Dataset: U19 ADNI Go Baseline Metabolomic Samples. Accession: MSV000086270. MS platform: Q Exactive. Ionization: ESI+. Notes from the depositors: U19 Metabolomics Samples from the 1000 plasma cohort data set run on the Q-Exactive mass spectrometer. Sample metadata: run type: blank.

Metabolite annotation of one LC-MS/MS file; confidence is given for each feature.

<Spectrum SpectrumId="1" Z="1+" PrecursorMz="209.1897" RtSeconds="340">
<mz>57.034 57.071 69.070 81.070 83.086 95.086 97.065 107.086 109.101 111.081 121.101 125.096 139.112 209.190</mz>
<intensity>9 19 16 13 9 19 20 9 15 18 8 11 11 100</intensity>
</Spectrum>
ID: Composition C14H25O+; not identified further. Confidence 1.00.
Peaks: 57.034 C3H5O+ (loss of C11H20); 57.071 C4H9+ (loss of C10H16O); 69.070 C5H9+ (loss of C9H16O); 81.070 C6H9+ (loss of C8H16O); 83.086 C6H11+ (loss of C8H14O); 95.086 C7H11+ (loss of C7H14O); 97.065 C6H9O+ (loss of C8H16); 107.086 C8H11+ (loss of C6H14O); 109.101 C8H13+ (loss of C6H12O); 111.081 C7H11O+ (loss of C7H14); 125.096 C8H13O+ (loss of C6H12); 139.112 C9H15O+ (loss of C5H10); 209.190 precursor

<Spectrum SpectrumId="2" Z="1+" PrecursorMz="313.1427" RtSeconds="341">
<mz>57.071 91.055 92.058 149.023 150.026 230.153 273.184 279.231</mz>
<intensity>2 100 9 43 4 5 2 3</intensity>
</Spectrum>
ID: Composition C19H21O4+; not identified further. Confidence 1.00.
Peaks: 91.055 C7H7+; 149.023 C8H5O3+ (loss of C11H16O)

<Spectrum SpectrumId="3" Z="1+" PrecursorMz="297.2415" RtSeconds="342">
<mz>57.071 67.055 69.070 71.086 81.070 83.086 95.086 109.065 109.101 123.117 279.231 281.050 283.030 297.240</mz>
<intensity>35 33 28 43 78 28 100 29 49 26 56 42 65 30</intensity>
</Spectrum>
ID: Composition C18H33O3+; not identified further. Confidence 1.00.
Peaks: 57.071 C4H9+; 67.055 C5H7+; 69.070 C5H9+; 71.086 C5H11+; 81.070 C6H9+; 83.086 C6H11+; 95.086 C7H11+; 109.065 C7H9O+ (loss of C11H24O2); 109.101 C8H13+ (loss of C10H20O3); 279.231 C18H31O2+ (loss of H2O); 297.240 precursor

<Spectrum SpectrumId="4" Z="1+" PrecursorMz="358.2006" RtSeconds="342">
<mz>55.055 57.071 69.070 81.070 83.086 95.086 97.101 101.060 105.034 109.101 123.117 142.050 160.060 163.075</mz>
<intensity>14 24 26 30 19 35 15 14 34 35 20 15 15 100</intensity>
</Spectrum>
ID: Composition C21H28NO4+; not identified further. Confidence 0.98.
Peaks: 55.055 C4H7+; 57.071 C4H9+; 69.070 C5H9+; 81.070 C6H9+; 83.086 C6H11+; 95.086 C7H11+; 97.101 C7H13+; 101.060 C5H9O2+; 105.034 C7H5O+; 109.101 C8H13+; 160.060 C6H10NO4+ (loss of C15H18); 163.075 C10H11O2+ (loss of C11H17NO2)

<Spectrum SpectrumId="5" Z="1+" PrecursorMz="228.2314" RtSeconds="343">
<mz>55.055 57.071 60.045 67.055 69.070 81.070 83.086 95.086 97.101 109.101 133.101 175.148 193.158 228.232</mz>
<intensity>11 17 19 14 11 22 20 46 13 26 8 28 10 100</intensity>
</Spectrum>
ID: C14H30NO+; most likely C14H29NO as [M+H]+. No structure assigned. Confidence 0.94.
Peaks: 55.055 C4H7+ (loss of C10H23NO); 57.071 C4H9+ (loss of C10H21NO); 60.045 C2H6NO+ (loss of C12H24); 67.055 C5H7+ (loss of C9H23NO); 69.070 C5H9+ (loss of C9H21NO); 81.070 C6H9+ (loss of C8H21NO); 83.086 C6H11+ (loss of C8H19NO); 95.086 C7H11+ (loss of C7H19NO); 97.101 C7H13+ (loss of C7H17NO); 109.101 C8H13+ (loss of C6H17NO); 228.232 precursor
Possible structures for C14H29NO [M+H]+ (probability): 0.27 2-aminotetradec-3-en-1-ol, CCCCCCCCCCC=CC(N)CO; 0.73 none of these

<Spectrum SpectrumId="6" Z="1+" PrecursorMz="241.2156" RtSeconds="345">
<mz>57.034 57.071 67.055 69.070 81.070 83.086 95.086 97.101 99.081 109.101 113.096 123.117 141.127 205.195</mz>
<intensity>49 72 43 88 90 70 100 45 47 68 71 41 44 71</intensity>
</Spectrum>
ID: Composition C15H29O2+; not identified further. Confidence 0.99.
Peaks: 57.034 C3H5O+ (loss of C12H24O); 57.071 C4H9+ (loss of C11H20O2); 67.055 C5H7+ (loss of C10H22O2); 69.070 C5H9+ (loss of C10H20O2); 81.070 C6H9+ (loss of C9H20O2); 83.086 C6H11+ (loss of C9H18O2); 95.086 C7H11+ (loss of C8H18O2); 97.101 C7H13+ (loss of C8H16O2); 99.081 C6H11O+ (loss of C9H18O); 109.101 C8H13+ (loss of C7H16O2); 113.096 C7H13O+ (loss of C8H16O); 141.127 C9H17O+ (loss of C6H12O); 205.195 C15H25+ (loss of 2 H2O)

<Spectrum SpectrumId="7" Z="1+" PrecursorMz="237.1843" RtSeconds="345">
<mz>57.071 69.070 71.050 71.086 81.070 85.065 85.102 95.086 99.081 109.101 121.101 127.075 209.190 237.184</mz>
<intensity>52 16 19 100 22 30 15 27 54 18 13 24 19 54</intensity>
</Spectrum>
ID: Composition C15H25O2+; not identified further. Confidence 0.99.
Peaks: 57.071 C4H9+ (loss of C11H16O2); 69.070 C5H9+ (loss of C10H16O2); 71.050 C4H7O+ (loss of C11H18O); 71.086 C5H11+ (loss of C10H14O2); 81.070 C6H9+ (loss of C9H16O2); 85.065 C5H9O+ (loss of C10H16O); 85.102 C6H13+ (loss of C9H12O2); 95.086 C7H11+ (loss of C8H14O2); 99.081 C6H11O+ (loss of C9H14O); 109.101 C8H13+ (loss of C7H12O2); 127.075 C7H11O2+ (loss of C8H14); 209.190 C14H25O+ (loss of CO); 237.184 precursor

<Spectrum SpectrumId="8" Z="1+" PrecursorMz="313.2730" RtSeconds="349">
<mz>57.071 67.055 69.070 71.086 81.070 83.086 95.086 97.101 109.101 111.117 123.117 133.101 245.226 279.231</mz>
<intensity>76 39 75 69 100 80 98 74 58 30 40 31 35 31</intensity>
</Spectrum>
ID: Composition C19H37O3+; not identified further. Class: Fatty Acyls. Confidence 1.00.
Peaks: 57.071 C4H9+; 67.055 C5H7+; 69.070 C5H9+; 71.086 C5H11+; 81.070 C6H9+; 83.086 C6H11+; 95.086 C7H11+; 97.101 C7H13+; 109.101 C8H13+; 111.117 C8H15+; 133.101 C10H13+ (loss of C9H24O3); 245.226 C18H29+ (loss of CH8O3); 279.231 C18H31O2+ (loss of CH6O)

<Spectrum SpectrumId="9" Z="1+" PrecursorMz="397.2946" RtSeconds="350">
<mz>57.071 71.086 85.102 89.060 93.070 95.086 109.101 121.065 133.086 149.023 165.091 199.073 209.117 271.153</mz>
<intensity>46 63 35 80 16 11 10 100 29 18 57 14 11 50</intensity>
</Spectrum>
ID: C23H41O5+; most likely C23H40O5 as [M+H]+. No structure assigned. Confidence 0.98.
Peaks: 57.071 C4H9+; 71.086 C5H11+; 85.102 C6H13+; 93.070 C7H9+; 95.086 C7H11+; 109.101 C8H13+; 121.065 C8H9O+; 149.023 C8H5O3+; 165.091 C10H13O2+; 209.117 C12H17O3+ (loss of C11H24O2); 271.153 C14H23O5+ (loss of C9H18)
Possible structures for C23H40O5 [M+H]+ (probability): 0.29 nonoxynol 4, CCCCCCCCCc1ccc(OCCOCCOCCOCCO)cc1; 0.12 CCCCCCC(C)(C)c1ccc(OCCOCCOCCOCCO)cc1; 0.59 none of these

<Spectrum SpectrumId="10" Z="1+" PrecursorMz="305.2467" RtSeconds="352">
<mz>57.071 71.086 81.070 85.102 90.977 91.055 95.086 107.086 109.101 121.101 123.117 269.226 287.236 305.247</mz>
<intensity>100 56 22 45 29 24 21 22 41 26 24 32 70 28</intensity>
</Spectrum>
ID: C20H33O2+; most likely C20H32O2 as [M+H]+. No structure assigned. Confidence 0.93.
Peaks: 57.071 C4H9+; 71.086 C5H11+; 81.070 C6H9+; 85.102 C6H13+; 91.055 C7H7+; 95.086 C7H11+; 107.086 C8H11+ (loss of C12H22O2); 109.101 C8H13+ (loss of C12H20O2); 269.226 C20H29+ (loss of 2 H2O); 287.236 C20H31O+ (loss of H2O); 305.247 precursor

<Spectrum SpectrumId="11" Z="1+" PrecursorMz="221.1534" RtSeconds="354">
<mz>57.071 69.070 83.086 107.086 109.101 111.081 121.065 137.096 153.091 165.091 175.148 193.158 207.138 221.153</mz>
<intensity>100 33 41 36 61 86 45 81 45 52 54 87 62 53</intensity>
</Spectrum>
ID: Composition C14H21O2+; not identified further. Confidence 1.00.
Peaks: 57.071 C4H9+ (loss of C10H12O2); 69.070 C5H9+ (loss of C9H12O2); 83.086 C6H11+ (loss of C8H10O2); 107.086 C8H11+ (loss of C6H10O2); 109.101 C8H13+ (loss of C6H8O2); 111.081 C7H11O+ (loss of C7H10O); 121.065 C8H9O+ (loss of C6H12O); 137.096 C9H13O+ (loss of C5H8O); 153.091 C9H13O2+ (loss of C5H8); 165.091 C10H13O2+ (loss of C4H8); 175.148 C13H19+ (loss of CH2O2); 193.158 C13H21O+ (loss of CO); 207.138 C13H19O2+ (loss of CH2); 221.153 precursor

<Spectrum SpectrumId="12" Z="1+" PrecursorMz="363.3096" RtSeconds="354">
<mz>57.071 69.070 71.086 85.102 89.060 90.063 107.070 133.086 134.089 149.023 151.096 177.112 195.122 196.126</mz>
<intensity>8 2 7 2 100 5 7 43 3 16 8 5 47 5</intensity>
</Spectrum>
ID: C20H43O5+; most likely C20H42O5 as [M+H]+. No structure assigned. Confidence 0.97.
Peaks: 57.071 C4H9+; 71.086 C5H11+; 107.070 C4H11O3+; 151.096 C6H15O4+; 195.122 C8H19O5+ (loss of C12H24)
Possible structures for C20H42O5 [M+H]+ (probability): 0.30 3,6,9,12-Tetraoxatetracosan-1-ol, CCCCCCCCCCCCOCCOCCOCCOCCO; 0.08 2-[2-[2-(2-dodecan-2-yloxyethoxy)ethoxy]ethoxy]ethanol, CCCCCCCCCCC(C)OCCOCCOCCOCCO; 0.62 none of these

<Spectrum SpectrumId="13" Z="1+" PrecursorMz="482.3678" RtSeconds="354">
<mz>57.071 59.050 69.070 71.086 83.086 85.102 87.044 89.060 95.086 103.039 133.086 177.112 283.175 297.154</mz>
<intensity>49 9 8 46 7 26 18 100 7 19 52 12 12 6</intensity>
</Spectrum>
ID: C24H52NO8+; most likely C24H48O8 as [M+NH4]+. No structure assigned. Confidence 0.94.
Peaks: 57.071 C4H9+; 59.050 C3H7O+; 69.070 C5H9+; 71.086 C5H11+; 83.086 C6H11+; 85.102 C6H13+; 87.044 C4H7O2+; 89.060 C4H9O2+; 95.086 C7H11+; 103.039 C4H7O3+; 133.086 C6H13O3+; 177.112 C8H17O4+; 283.175 C12H27O7+ (loss of C12H25NO); 297.154 C12H25O8+ (loss of C12H27N)
Possible structures for C24H48O8 [M+NH4]+ (probability): 0.24 3,6,9,12,15,18-Hexaoxatriacontanoic acid, CCCCCCCCCCCCOCCOCCOCCOCCOCCOCC(=O)O; 0.07 CCCCCCCCOCCOCCOCCOCCOCCOCC(=O)OC(C)(C)C; 0.69 none of these

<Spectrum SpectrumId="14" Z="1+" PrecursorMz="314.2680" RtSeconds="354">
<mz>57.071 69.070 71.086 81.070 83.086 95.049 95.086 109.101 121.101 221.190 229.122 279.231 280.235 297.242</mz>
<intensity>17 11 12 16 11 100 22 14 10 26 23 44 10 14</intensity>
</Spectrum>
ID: C18H36NO3+; most likely C18H32O3 as [M+NH4]+. No structure assigned. Confidence 0.95.
Peaks: 57.071 C4H9+; 69.070 C5H9+; 71.086 C5H11+; 81.070 C6H9+; 83.086 C6H11+; 95.049 C6H7O+; 95.086 C7H11+; 109.101 C8H13+; 221.190 C15H25O+ (loss of C3H11NO2); 279.231 C18H31O2+ (loss of H2O + NH3); 297.242 C18H33O3+ (loss of NH3)

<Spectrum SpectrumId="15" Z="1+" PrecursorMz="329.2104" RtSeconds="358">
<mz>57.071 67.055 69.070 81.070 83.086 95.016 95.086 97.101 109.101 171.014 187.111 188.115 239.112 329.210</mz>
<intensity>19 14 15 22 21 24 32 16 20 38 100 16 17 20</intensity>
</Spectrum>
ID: C21H29O3+; most likely C21H28O3 as [M+H]+. No structure assigned. Confidence 0.92.
Peaks: 57.071 C4H9+; 67.055 C5H7+; 69.070 C5H9+; 81.070 C6H9+; 83.086 C6H11+; 95.086 C7H11+; 97.101 C7H13+; 109.101 C8H13+; 187.111 C13H15O+ (loss of C8H14O2); 329.210 precursor
Possible structures for C21H28O3 [M+H]+ (probability): 0.21 COC(=O)C1(C)CCCC2(C)c3cc(O)c(C(C)C)cc3C=CC12; 0.18 methyl 7-oxodehydroabietate, COC(=O)C1(C)CCCC2(C)c3ccc(C(C)C)cc3C(=O)CC12; 0.15 C=C(C)c1cc(O)cc2c1CCC1C(C)(C(=O)OC)CCCC21C; 0.46 none of these

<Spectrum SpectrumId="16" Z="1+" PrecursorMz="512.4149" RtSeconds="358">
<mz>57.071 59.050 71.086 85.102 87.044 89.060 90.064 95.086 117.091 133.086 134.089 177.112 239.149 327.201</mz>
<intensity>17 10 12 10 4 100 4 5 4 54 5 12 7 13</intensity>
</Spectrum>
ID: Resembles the [M+NH4]+ spectrum of Polidocanol (CCCCCCCCCCCCOCCOCCOCCOCCOCCOCCOCCOCCOCCO, m/z 600.4681); the precursor differs by -C4H8O2. So [M+NH4]+ of C26H54O8. Treat the relationship as a lead only.
Peaks: 57.071 C4H9+; 71.086 C5H11+; 85.102 C6H13+; 87.044 C4H7O2+; 89.060 C4H9O2+; 117.091 C6H13O2+; 133.086 C6H13O3+; 177.112 C8H17O4+; 239.149 C10H23O6+; 327.201 C14H31O8+ (loss of C12H27N)

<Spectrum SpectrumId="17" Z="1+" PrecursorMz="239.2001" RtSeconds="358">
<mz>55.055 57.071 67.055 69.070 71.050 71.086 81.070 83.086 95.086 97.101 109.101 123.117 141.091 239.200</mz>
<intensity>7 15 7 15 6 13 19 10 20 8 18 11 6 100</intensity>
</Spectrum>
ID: Composition C15H27O2+; not identified further. Confidence 1.00.
Peaks: 55.055 C4H7+ (loss of C11H20O2); 57.071 C4H9+ (loss of C11H18O2); 67.055 C5H7+ (loss of C10H20O2); 69.070 C5H9+ (loss of C10H18O2); 71.050 C4H7O+ (loss of C11H20O); 71.086 C5H11+ (loss of C10H16O2); 81.070 C6H9+ (loss of C9H18O2); 83.086 C6H11+ (loss of C9H16O2); 95.086 C7H11+ (loss of C8H16O2); 97.101 C7H13+ (loss of C8H14O2); 109.101 C8H13+ (loss of C7H14O2); 141.091 C8H13O2+ (loss of C7H14); 239.200 precursor

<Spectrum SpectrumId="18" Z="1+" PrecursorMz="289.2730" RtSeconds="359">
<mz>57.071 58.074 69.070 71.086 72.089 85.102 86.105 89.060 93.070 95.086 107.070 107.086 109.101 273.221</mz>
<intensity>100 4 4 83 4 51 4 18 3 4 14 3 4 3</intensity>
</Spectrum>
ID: C17H37O3+; most likely C17H36O3 as [M+H]+. No structure assigned. Confidence 0.96.
Peaks: 57.071 C4H9+; 71.086 C5H11+; 85.102 C6H13+; 95.086 C7H11+ (loss of C10H26O3); 107.070 C4H11O3+ (loss of C13H26)
Possible structures for C17H36O3 [M+H]+ (probability): 0.24 2-(2-tridecoxyethoxy)ethanol, CCCCCCCCCCCCCOCCOCCO; 0.03 2-[2-(11-methyldodecoxy)ethoxy]ethanol, CC(C)CCCCCCCCCCOCCOCCO; 0.73 none of these

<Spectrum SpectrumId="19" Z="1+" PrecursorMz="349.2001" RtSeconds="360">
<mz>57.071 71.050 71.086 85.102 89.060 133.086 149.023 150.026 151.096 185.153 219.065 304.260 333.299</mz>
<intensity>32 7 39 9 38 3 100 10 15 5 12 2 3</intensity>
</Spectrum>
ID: C20H29O5+; most likely C20H28O5 as [M+H]+. No structure assigned. Confidence 0.98.
Peaks: 57.071 C4H9+; 71.050 C4H7O+; 71.086 C5H11+; 85.102 C6H13+; 149.023 C8H5O3+; 151.096 C6H15O4+ (loss of C14H14O); 185.153 C11H21O2+ (loss of C9H8O3); 219.065 C12H11O4+ (loss of C8H18O)

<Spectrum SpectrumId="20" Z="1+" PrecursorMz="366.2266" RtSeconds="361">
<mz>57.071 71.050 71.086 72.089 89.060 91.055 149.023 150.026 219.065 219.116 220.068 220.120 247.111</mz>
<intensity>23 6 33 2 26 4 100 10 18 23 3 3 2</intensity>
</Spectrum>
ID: C20H32NO5+; most likely C20H28O5 as [M+NH4]+. No structure assigned. Confidence 0.98.
Peaks: 57.071 C4H9+; 71.050 C4H7O+; 71.086 C5H11+; 91.055 C7H7+; 149.023 C8H5O3+; 219.116 C17H15+ (loss of C3H17NO5)

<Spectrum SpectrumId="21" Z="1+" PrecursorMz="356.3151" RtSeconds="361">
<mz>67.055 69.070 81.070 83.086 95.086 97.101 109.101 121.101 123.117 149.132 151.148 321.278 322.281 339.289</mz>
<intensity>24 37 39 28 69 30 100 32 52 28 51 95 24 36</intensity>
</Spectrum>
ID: C21H42NO3+; most likely C21H38O3 as [M+NH4]+. No structure assigned. Confidence 0.95.
Peaks: 67.055 C5H7+; 69.070 C5H9+; 81.070 C6H9+; 83.086 C6H11+; 95.086 C7H11+; 97.101 C7H13+; 109.101 C8H13+; 149.132 C11H17+; 151.148 C11H19+; 321.278 C21H37O2+ (loss of H2O + NH3); 339.289 C21H39O3+ (loss of NH3)

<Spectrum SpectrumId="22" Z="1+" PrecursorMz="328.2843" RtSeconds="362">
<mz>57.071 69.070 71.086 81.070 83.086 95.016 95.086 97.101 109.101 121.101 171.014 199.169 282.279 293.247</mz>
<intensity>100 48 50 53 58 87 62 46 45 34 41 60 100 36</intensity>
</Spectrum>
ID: Composition C19H38NO3+; not identified further. Confidence 1.00.
Peaks: 57.071 C4H9+; 69.070 C5H9+; 71.086 C5H11+; 81.070 C6H9+; 83.086 C6H11+; 95.086 C7H11+; 97.101 C7H13+; 109.101 C8H13+; 199.169 C12H23O2+ (loss of C7H15NO); 282.279 C18H36NO+ (loss of CH2O2); 293.247 C19H33O2+ (loss of H2O + NH3)

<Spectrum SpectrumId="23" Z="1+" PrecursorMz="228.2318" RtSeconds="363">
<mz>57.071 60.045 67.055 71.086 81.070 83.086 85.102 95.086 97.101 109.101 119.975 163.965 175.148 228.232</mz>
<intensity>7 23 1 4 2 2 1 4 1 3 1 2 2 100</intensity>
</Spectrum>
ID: Composition C14H30NO+; not identified further. Confidence 0.99.
Peaks: 57.071 C4H9+ (loss of C10H21NO); 60.045 C2H6NO+ (loss of C12H24); 67.055 C5H7+ (loss of C9H23NO); 71.086 C5H11+ (loss of C9H19NO); 81.070 C6H9+ (loss of C8H21NO); 83.086 C6H11+ (loss of C8H19NO); 85.102 C6H13+ (loss of C8H17NO); 95.086 C7H11+ (loss of C7H19NO); 97.101 C7H13+ (loss of C7H17NO); 109.101 C8H13+ (loss of C6H17NO); 228.232 precursor
Possible structures for C14H29NO [M+H]+ (probability): 0.13 N-dodecylacetamide, CCCCCCCCCCCCNC(C)=O; 0.87 none of these

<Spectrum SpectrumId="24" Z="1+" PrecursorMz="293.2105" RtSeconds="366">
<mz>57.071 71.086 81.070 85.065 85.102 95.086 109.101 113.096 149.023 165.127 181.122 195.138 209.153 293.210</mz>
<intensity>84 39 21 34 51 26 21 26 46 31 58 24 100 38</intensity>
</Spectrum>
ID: Composition C18H29O3+; not identified further. Confidence 0.97.
Peaks: 57.071 C4H9+; 71.086 C5H11+; 81.070 C6H9+; 85.065 C5H9O+; 85.102 C6H13+; 95.086 C7H11+ (loss of C11H18O3); 109.101 C8H13+ (loss of C10H16O3); 113.096 C7H13O+ (loss of C11H16O2); 165.127 C11H17O+ (loss of C7H12O2); 181.122 C11H17O2+ (loss of C7H12O); 195.138 C12H19O2+ (loss of C6H10O); 209.153 C13H21O2+ (loss of C5H8O); 293.210 precursor

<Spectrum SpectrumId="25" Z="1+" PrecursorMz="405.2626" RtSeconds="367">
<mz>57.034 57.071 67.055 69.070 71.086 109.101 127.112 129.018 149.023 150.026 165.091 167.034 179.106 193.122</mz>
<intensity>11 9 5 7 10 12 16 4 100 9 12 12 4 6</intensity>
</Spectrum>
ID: Composition C24H37O5+; not identified further. Confidence 0.93.
Peaks: 57.034 C3H5O+; 57.071 C4H9+; 67.055 C5H7+; 69.070 C5H9+; 71.086 C5H11+; 109.101 C8H13+; 127.112 C8H15O+; 129.018 C5H5O4+; 149.023 C8H5O3+; 165.091 C10H13O2+; 167.034 C8H7O4+; 193.122 C12H17O2+

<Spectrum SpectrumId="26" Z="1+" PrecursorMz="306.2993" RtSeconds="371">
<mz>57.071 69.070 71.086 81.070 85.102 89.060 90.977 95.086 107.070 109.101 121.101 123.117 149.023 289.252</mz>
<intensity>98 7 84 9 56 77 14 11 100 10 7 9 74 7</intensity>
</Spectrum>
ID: C17H40NO3+; most likely C17H36O3 as [M+NH4]+. No structure assigned. Confidence 0.95.
Peaks: 57.071 C4H9+; 69.070 C5H9+; 71.086 C5H11+; 81.070 C6H9+; 85.102 C6H13+; 95.086 C7H11+; 107.070 C4H11O3+ (loss of C13H29N); 109.101 C8H13+ (loss of C9H27NO3)
Possible structures for C17H36O3 [M+NH4]+ (probability): 0.16 2-(2-tridecoxyethoxy)ethanol, CCCCCCCCCCCCCOCCOCCO; 0.84 none of these

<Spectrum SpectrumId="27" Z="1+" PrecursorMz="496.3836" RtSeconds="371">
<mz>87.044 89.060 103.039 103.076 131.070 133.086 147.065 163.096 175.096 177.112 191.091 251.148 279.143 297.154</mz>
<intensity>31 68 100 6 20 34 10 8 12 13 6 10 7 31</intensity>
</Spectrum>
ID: C25H54NO8+; most likely C25H50O8 as [M+NH4]+. No structure assigned. Class: Carboxylic acids and derivatives. Confidence 0.94.
Peaks: 87.044 C4H7O2+; 89.060 C4H9O2+; 103.039 C4H7O3+; 103.076 C5H11O2+; 131.070 C6H11O3+; 133.086 C6H13O3+; 147.065 C6H11O4+; 163.096 C7H15O4+; 175.096 C8H15O4+; 177.112 C8H17O4+; 191.091 C8H15O5+; 251.148 C11H23O6+; 297.154 C12H25O8+ (loss of C13H29N)
Possible structures for C25H50O8 [M+NH4]+ (probability): 0.07 CCCCCCCCCCCCCOCCOCCOCCOCCOCCOCC(=O)O; 0.03 CCCCCCCCCCCCCOC(=O)COCCOCCOCCOCCOCCO (in silico); 0.90 none of these

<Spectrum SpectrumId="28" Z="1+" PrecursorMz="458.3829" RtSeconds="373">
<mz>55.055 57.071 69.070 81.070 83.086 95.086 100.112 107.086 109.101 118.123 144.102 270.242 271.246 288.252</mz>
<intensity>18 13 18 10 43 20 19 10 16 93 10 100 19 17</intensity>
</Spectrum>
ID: C26H52NO5+; most likely C26H51NO5 as [M+H]+. No structure assigned. Confidence 0.93.
Peaks: 55.055 C4H7+; 57.071 C4H9+; 69.070 C5H9+; 81.070 C6H9+; 83.086 C6H11+; 95.086 C7H11+; 100.112 C6H14N+; 107.086 C8H11+; 109.101 C8H13+; 118.123 C6H16NO+; 144.102 C7H14NO2+; 270.242 C16H32NO2+ (loss of C10H20O3)

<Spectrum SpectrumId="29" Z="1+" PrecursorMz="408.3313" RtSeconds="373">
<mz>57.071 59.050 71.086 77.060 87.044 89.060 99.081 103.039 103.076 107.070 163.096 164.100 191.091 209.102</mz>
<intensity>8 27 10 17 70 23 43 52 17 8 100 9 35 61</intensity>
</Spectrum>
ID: C21H46NO6+; most likely C21H42O6 as [M+NH4]+. No structure assigned. Confidence 0.95.
Peaks: 57.071 C4H9+; 59.050 C3H7O+; 71.086 C5H11+; 77.060 C3H9O2+; 87.044 C4H7O2+; 99.081 C6H11O+; 103.039 C4H7O3+; 103.076 C5H11O2+; 107.070 C4H11O3+; 163.096 C7H15O4+; 191.091 C8H15O5+; 209.102 C8H17O6+ (loss of C13H29N)
Possible structures for C21H42O6 [M+NH4]+ (probability): 0.30 2-[2-[2-(2-tridecoxyethoxy)ethoxy]ethoxy]acetic acid, CCCCCCCCCCCCCOCCOCCOCCOCC(=O)O; 0.70 none of these

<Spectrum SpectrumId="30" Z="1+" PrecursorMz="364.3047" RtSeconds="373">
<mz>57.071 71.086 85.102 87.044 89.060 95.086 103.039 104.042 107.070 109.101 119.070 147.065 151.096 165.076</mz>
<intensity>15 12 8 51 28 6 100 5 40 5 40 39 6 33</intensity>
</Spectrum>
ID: C19H42NO5+; most likely C19H38O5 as [M+NH4]+. No structure assigned. Confidence 0.93.
Peaks: 57.071 C4H9+; 71.086 C5H11+; 85.102 C6H13+; 87.044 C4H7O2+; 95.086 C7H11+; 103.039 C4H7O3+; 107.070 C4H11O3+; 109.101 C8H13+; 119.070 C5H11O3+; 147.065 C6H11O4+; 151.096 C6H15O4+; 165.076 C6H13O5+ (loss of C13H29N)
Possible structures for C19H38O5 [M+NH4]+ (probability): 0.36 2-[2-(2-tridecoxyethoxy)ethoxy]acetic acid, CCCCCCCCCCCCCOCCOCCOCC(=O)O; 0.64 none of these

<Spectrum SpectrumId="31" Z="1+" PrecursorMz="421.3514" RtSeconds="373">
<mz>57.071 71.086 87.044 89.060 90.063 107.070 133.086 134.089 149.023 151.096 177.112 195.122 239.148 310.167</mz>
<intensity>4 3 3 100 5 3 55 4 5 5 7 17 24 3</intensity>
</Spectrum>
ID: C23H49O6+; most likely C23H48O6 as [M+H]+. No structure assigned. Confidence 0.98.
Peaks: 151.096 C6H15O4+; 195.122 C8H19O5+; 239.148 C10H23O6+ (loss of C13H26)
Possible structures for C23H48O6 [M+H]+ (probability): 0.16 2-[2-[2-[2-(2-tridecoxyethoxy)ethoxy]ethoxy]ethoxy]ethanol, CCCCCCCCCCCCCOCCOCCOCCOCCOCCO; 0.08 CCCCCCCCCCCC(C)OCCOCCOCCOCCOCCO (in silico); 0.76 none of these

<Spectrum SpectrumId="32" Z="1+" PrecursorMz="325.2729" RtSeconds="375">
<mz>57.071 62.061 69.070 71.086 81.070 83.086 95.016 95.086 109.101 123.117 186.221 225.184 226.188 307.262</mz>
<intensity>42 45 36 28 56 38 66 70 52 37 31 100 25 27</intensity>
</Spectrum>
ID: Composition C20H37O3+; not identified further. Confidence 0.98.
Peaks: 57.071 C4H9+; 69.070 C5H9+; 71.086 C5H11+; 81.070 C6H9+; 83.086 C6H11+; 95.086 C7H11+; 109.101 C8H13+; 225.184 C14H25O2+ (loss of C6H12O)

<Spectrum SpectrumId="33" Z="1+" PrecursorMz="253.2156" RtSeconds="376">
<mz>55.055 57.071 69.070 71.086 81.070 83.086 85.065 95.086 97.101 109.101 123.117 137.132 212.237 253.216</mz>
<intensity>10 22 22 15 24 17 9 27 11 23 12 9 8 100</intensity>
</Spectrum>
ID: Composition C16H29O2+; not identified further. Confidence 1.00.
Peaks: 55.055 C4H7+ (loss of C12H22O2); 57.071 C4H9+ (loss of C12H20O2); 69.070 C5H9+ (loss of C11H20O2); 71.086 C5H11+ (loss of C11H18O2); 81.070 C6H9+ (loss of C10H20O2); 83.086 C6H11+ (loss of C10H18O2); 85.065 C5H9O+ (loss of C11H20O); 95.086 C7H11+ (loss of C9H18O2); 97.101 C7H13+ (loss of C9H16O2); 109.101 C8H13+ (loss of C8H16O2); 137.132 C10H17+ (loss of C6H12O2); 253.216 precursor
